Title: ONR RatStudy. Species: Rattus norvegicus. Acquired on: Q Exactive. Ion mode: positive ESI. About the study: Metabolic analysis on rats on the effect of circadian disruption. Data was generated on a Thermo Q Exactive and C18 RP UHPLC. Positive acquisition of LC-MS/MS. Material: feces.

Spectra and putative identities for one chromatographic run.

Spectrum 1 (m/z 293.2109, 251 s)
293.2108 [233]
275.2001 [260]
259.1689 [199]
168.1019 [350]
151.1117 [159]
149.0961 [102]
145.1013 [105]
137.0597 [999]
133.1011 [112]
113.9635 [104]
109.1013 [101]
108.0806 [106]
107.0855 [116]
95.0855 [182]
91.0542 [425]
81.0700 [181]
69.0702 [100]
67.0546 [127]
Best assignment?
The ion is C18H29O3+.
Peaks: 293.2108 = precursor; 275.2001 = C18H27O2+ (H2O lost); 259.1689 = C17H23O2+ (CH6O lost); 151.1117 = C10H15O+; 149.0961 = C10H13O+; 145.1013 = C11H13+; 137.0597 = C8H9O2+; 133.1011 = C10H13+; 109.1013 = C8H13+; 107.0855 = C8H11+; 95.0855 = C7H11+; 91.0542 = C7H7+; 81.0700 = C6H9+; 69.0702 = C5H9+; 67.0546 = C5H7+

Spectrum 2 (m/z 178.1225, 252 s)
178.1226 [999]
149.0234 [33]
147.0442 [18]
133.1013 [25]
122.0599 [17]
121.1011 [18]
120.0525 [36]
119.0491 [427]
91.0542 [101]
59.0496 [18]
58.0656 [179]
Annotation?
The ion is C11H16NO+.
Peaks: 178.1226 = precursor; 133.1013 = C10H13+ (CH3NO lost); 122.0599 = C7H8NO+ (C4H8 lost); 119.0491 = C8H7O+ (C3H9N lost); 91.0542 = C7H7+ (C4H9NO lost); 59.0496 = C3H7O+; 58.0656 = C3H8N+
Candidates for C11H16NO [M]+, with the chance of each: (3-formylphenyl)methyl-trimethylazanium, C[N+](C)(C)Cc1cccc(C=O)c1 (0.31); (2-formylphenyl)methyl-trimethylazanium, C[N+](C)(C)Cc1ccccc1C=O (0.27); trimethyl(phenacyl)azanium, C[N+](C)(C)CC(=O)c1ccccc1 (0.16); (4-formylphenyl)methyl-trimethylazanium, C[N+](C)(C)Cc1ccc(C=O)cc1 (0.04); other (0.22)

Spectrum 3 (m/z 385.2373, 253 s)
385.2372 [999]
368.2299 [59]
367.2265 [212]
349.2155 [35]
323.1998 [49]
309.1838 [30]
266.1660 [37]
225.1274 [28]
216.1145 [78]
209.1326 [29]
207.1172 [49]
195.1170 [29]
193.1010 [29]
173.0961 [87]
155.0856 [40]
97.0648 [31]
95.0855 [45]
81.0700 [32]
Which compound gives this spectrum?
The ion is C24H33O4+.
Peaks: 385.2372 = precursor; 367.2265 = C24H31O3+ (H2O lost); 349.2155 = C24H29O2+ (2 H2O lost); 323.1998 = C22H27O2+ (C2H6O2 lost); 309.1838 = C21H25O2+ (C3H8O2 lost); 266.1660 = C19H22O+•; 225.1274 = C16H17O+; 216.1145 = C14H16O2+•; 209.1326 = C16H17+; 207.1172 = C16H15+; 195.1170 = C15H15+; 193.1010 = C15H13+; 173.0961 = C12H13O+; 155.0856 = C12H11+; 97.0648 = C6H9O+; 95.0855 = C7H11+; 81.0700 = C6H9+

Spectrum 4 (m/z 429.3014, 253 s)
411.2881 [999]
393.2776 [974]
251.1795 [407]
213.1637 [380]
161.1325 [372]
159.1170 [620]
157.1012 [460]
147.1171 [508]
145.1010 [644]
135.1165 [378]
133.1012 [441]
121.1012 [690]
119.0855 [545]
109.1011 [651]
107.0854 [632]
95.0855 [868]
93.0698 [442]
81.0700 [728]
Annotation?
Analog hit: 9-acetyl-17-hydroxy-10,14-dimethyl-20-oxahexacyclo[11.9.0.0<2,10>.0<4,9>.0<14, 19>.0<19,21>]docosane | CC(=O)C12CCCCC1CC1C3CC4OC45CC(O)CCC5(C)C3CCC12C | [M+H]+ | delta +42.0106 | +C2H2O. 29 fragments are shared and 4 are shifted. Ion C27H41O4+, neutral C27H40O4. Treat the relationship as a lead only.
Peaks: 411.2881 = C27H39O3+ (H2O lost); 393.2776 = C27H37O2+ (2 H2O lost); 213.1637 = C16H21+; 161.1325 = C12H17+; 159.1170 = C12H15+; 157.1012 = C12H13+; 147.1171 = C11H15+; 145.1010 = C11H13+; 135.1165 = C10H15+; 133.1012 = C10H13+; 119.0855 = C9H11+; 109.1011 = C8H13+; 107.0854 = C8H11+; 95.0855 = C7H11+; 93.0698 = C7H9+; 81.0700 = C6H9+

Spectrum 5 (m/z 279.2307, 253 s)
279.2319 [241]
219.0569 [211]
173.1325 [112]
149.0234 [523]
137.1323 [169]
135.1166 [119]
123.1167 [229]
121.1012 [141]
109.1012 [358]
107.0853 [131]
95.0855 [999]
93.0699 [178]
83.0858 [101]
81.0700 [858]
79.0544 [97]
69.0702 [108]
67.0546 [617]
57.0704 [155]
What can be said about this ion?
The ion is C18H31O2+. Class: Fatty Acyls.
Peaks: 279.2319 = precursor; 137.1323 = C10H17+; 135.1166 = C10H15+; 123.1167 = C9H15+; 109.1012 = C8H13+; 107.0853 = C8H11+; 95.0855 = C7H11+; 93.0699 = C7H9+; 83.0858 = C6H11+; 81.0700 = C6H9+; 79.0544 = C6H7+; 69.0702 = C5H9+; 67.0546 = C5H7+; 57.0704 = C4H9+

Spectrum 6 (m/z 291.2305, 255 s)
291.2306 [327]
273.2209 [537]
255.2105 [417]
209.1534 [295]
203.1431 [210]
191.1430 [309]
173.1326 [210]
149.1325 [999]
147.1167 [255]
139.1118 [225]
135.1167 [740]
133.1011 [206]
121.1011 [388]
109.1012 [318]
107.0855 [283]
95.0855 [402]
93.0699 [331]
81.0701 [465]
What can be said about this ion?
The ion is C19H31O2+.
Peaks: 291.2306 = precursor; 273.2209 = C19H29O+ (H2O lost); 255.2105 = C19H27+ (2 H2O lost); 209.1534 = C13H21O2+ (C6H10 lost); 203.1431 = C14H19O+ (C5H12O lost); 191.1430 = C13H19O+; 173.1326 = C13H17+; 149.1325 = C11H17+; 147.1167 = C11H15+; 139.1118 = C9H15O+; 135.1167 = C10H15+; 133.1011 = C10H13+; 109.1012 = C8H13+; 107.0855 = C8H11+; 95.0855 = C7H11+; 93.0699 = C7H9+; 81.0701 = C6H9+

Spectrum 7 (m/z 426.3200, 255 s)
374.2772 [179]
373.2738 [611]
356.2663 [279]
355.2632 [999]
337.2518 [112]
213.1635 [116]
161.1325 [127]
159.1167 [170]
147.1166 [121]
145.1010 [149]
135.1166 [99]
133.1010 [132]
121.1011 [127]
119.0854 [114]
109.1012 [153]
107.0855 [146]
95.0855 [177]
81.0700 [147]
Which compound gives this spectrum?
[M+NH4]+ of C24H40O5. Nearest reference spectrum cholic acid, CC(CCC(=O)O)C1CCC2C3C(O)CC4CC(O)CCC4(C)C3CC(O)C12C; the fit is partial, so an isomer is as likely. Compound class: Lipids and lipid-like molecules / Steroids and steroid derivatives.
Peaks: 373.2738 = C24H37O3+ (2 H2O + NH3 lost); 355.2632 = C24H35O2+ (H9NO3 lost); 337.2518 = C24H33O+ (H11NO4 lost); 213.1635 = C16H21+; 161.1325 = C12H17+; 159.1167 = C12H15+; 147.1166 = C11H15+; 145.1010 = C11H13+; 135.1166 = C10H15+; 133.1010 = C10H13+; 119.0854 = C9H11+; 109.1012 = C8H13+; 107.0855 = C8H11+; 95.0855 = C7H11+; 81.0700 = C6H9+

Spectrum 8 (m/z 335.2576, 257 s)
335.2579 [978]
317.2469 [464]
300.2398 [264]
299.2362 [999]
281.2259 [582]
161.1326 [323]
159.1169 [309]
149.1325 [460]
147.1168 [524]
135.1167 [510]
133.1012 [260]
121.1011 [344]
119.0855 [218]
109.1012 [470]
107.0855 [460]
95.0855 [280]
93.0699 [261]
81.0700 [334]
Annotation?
Tentative: 11-Keto-pregnanediol (C21H34O3, [M+H]+), CC(O)C1CCC2C3CCC4CC(O)CCC4(C)C3C(=O)CC12C, or a close isomer. Belongs to Steroids and steroid derivatives.
Peaks: 335.2579 = precursor; 317.2469 = C21H33O2+ (H2O lost); 299.2362 = C21H31O+ (2 H2O lost); 281.2259 = C21H29+ (3 H2O lost); 161.1326 = C12H17+; 159.1169 = C12H15+; 149.1325 = C11H17+; 147.1168 = C11H15+; 135.1167 = C10H15+; 133.1012 = C10H13+; 119.0855 = C9H11+; 109.1012 = C8H13+; 107.0855 = C8H11+; 95.0855 = C7H11+
